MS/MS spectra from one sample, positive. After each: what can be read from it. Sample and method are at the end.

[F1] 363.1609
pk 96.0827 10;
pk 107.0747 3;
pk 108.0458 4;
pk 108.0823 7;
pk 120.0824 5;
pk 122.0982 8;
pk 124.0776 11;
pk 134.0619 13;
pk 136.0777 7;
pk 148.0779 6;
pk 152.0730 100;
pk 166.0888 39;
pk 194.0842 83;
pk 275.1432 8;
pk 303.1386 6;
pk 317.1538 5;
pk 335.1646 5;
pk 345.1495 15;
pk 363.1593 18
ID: Unassigned. RT = 4.0 min

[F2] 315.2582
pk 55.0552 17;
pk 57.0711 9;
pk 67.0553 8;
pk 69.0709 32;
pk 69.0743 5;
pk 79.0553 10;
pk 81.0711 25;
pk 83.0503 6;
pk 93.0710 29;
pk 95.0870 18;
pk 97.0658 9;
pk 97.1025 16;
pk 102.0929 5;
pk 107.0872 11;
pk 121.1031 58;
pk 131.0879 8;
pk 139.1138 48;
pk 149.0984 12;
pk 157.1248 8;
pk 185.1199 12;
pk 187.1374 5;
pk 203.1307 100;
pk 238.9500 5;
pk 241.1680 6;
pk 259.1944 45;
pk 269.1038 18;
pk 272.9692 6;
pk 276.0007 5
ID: Unassigned. RT = 4.0 min

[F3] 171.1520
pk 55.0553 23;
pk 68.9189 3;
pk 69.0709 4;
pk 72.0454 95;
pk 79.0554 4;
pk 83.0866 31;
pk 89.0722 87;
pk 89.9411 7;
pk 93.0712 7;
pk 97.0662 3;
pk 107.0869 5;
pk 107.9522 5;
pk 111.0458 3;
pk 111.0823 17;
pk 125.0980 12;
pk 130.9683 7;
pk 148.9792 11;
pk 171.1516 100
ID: Unassigned. RT = 4.0 min

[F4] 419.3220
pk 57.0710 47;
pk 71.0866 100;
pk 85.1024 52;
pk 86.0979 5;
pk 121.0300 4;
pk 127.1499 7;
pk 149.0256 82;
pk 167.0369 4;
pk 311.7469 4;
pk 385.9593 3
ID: No confident match or formula. RT = 4.0 min

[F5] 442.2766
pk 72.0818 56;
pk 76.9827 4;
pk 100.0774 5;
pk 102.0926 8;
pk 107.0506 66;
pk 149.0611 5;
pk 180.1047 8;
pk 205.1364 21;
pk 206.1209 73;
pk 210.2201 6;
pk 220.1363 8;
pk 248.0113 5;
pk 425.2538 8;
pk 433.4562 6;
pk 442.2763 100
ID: Unknown. RT = 4.0 min

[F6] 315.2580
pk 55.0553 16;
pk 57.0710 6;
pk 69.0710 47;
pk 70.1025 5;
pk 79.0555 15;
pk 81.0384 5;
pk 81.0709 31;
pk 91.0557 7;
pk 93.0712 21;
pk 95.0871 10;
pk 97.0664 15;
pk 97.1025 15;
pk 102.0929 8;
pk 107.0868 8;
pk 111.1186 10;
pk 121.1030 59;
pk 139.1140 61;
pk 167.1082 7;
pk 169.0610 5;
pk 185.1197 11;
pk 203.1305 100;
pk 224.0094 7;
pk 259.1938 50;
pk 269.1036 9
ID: Not annotated. RT = 4.1 min

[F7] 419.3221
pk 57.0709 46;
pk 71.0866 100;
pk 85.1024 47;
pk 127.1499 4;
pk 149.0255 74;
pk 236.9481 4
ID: Unknown. RT = 4.1 min

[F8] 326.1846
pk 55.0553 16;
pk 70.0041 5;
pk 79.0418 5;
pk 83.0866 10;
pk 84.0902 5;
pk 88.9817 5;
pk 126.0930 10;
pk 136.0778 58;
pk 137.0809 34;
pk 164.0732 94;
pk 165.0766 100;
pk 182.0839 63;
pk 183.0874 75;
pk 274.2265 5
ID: No confident match or formula. RT = 4.1 min

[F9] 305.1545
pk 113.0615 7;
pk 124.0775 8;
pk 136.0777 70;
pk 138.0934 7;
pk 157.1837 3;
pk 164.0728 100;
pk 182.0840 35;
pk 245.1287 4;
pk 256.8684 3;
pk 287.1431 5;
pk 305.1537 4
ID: Unassigned. RT = 4.1 min

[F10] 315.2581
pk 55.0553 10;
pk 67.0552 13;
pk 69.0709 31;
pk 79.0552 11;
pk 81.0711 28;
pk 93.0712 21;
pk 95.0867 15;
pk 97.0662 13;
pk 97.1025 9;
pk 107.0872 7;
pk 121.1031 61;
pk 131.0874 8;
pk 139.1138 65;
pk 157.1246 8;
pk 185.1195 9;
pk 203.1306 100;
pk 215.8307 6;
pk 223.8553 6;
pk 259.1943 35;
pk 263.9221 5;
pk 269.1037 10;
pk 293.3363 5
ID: Unknown. RT = 4.1 min

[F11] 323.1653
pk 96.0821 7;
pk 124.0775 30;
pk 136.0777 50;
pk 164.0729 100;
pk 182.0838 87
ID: Unassigned. RT = 4.1 min

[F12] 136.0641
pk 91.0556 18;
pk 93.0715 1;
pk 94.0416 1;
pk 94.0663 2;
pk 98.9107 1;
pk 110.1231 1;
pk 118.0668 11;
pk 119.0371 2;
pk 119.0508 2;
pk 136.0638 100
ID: No confident match or formula. RT = 4.1 min

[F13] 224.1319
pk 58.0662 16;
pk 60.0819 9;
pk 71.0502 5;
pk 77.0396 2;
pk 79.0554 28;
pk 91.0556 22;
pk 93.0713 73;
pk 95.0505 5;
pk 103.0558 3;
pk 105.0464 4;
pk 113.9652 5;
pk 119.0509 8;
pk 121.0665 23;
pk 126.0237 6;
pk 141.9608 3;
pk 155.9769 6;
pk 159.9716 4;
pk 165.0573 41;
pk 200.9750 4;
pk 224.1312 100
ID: Not annotated. RT = 4.2 min

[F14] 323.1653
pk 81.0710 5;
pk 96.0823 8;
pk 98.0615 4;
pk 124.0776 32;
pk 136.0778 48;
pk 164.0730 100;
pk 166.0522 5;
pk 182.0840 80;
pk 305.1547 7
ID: No confident match or formula. RT = 4.2 min

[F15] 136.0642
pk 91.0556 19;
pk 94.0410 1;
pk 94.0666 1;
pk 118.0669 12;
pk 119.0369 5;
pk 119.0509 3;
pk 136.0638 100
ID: Not annotated. RT = 4.2 min

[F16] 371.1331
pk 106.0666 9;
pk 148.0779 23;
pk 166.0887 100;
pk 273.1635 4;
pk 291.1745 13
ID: Unassigned. RT = 4.3 min

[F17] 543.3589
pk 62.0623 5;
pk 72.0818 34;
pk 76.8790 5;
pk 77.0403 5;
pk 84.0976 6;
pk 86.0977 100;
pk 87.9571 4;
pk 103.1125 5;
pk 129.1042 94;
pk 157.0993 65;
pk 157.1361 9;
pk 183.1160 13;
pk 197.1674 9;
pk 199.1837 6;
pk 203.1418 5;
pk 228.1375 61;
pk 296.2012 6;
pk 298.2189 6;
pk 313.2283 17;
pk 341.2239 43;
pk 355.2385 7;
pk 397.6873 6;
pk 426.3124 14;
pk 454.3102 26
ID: Not annotated. RT = 4.3 min

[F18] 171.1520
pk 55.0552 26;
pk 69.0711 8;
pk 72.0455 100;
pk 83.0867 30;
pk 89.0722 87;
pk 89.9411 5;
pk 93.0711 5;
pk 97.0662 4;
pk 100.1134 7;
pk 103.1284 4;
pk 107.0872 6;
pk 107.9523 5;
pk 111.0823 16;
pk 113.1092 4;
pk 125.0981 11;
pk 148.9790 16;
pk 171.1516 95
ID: Not annotated. RT = 4.3 min

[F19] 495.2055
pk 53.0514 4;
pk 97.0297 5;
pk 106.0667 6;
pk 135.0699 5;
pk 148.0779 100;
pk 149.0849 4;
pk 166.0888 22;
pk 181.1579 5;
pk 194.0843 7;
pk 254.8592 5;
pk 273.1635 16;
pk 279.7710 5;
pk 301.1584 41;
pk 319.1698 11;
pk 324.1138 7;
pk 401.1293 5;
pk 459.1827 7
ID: No confident match or formula. RT = 4.3 min

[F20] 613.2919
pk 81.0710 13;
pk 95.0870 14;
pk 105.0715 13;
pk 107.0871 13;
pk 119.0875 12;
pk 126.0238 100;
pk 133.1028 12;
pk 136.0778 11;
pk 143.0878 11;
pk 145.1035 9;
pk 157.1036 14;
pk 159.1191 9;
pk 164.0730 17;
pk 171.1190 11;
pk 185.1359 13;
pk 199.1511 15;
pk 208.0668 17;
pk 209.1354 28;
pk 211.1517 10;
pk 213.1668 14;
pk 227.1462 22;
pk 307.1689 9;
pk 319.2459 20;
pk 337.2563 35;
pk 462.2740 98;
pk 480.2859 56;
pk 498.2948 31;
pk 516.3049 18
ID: No confident match or formula. RT = 4.3 min

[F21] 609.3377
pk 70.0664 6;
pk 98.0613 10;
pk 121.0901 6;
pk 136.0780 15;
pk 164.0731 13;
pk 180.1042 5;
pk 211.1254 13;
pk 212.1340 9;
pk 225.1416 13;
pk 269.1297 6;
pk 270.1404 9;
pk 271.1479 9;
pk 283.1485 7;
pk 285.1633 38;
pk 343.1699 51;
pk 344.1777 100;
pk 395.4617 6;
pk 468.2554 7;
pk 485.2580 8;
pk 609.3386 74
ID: Unassigned. RT = 4.4 min

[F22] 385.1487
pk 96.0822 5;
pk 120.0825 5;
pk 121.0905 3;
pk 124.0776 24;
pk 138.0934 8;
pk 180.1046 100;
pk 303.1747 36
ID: Formula only (level 4): C20H21FN4OS, [M+H]+. RT = 4.4 min.
Peak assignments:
- 120.0825: C5H11FNO+

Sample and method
Source: Mus musculus
Acquired on: Q Exactive
Data set: Undernourished Mouse Metabolomics Protein Restriction
